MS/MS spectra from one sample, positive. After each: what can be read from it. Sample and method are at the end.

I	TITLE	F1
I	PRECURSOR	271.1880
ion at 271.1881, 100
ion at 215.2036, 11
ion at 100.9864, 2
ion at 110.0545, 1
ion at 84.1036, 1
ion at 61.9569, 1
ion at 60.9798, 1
No confident match or formula. Eluted at 28.3 min.

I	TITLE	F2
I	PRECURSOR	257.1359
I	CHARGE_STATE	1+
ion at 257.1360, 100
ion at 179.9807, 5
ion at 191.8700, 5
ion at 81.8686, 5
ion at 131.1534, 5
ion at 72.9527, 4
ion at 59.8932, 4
Unassigned. Eluted at 28.2 min.

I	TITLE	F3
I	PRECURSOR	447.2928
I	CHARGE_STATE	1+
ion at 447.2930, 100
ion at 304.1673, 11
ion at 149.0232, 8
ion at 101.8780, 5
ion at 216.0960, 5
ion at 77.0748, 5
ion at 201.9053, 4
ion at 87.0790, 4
No annotation. Eluted at 28.2 min.

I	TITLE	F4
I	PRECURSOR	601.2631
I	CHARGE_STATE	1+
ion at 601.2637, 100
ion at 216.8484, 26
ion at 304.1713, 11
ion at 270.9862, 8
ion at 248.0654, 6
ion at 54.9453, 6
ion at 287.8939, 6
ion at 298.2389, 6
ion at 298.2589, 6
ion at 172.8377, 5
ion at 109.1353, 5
Unknown. Eluted at 27.8 min.

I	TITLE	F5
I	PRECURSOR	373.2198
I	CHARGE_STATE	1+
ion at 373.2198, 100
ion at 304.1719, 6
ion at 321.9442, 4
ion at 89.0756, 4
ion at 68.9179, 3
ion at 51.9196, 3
Unassigned. Eluted at 27.9 min.

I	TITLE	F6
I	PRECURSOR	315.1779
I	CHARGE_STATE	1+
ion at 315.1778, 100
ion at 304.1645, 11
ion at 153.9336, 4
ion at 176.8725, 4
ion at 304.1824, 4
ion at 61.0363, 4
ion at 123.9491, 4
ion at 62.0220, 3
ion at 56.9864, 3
No annotation. Eluted at 28.0 min.

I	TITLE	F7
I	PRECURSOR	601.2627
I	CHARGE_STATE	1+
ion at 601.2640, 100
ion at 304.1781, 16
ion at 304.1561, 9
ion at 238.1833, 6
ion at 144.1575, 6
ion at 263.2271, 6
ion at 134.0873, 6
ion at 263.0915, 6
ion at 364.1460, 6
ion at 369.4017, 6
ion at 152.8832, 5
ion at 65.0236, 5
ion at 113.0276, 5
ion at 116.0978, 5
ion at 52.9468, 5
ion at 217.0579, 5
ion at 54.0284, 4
No annotation. Eluted at 28.5 min.

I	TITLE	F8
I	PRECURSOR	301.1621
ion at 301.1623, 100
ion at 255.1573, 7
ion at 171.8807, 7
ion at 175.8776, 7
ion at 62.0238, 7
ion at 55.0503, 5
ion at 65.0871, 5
Unknown. Eluted at 28.0 min.

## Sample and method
Listed for the study as a whole: Synechococcus, environmental samples
Instrument: Q Exactive HF
Preparation in this study: Extracts analysed by reversed-phase LC-MS/MS on a Q Exactive HF in positive mode; triplicate injections.
Sample: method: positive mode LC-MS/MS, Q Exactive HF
Project: DOM Interlab-LCMS 2021 - Lab24
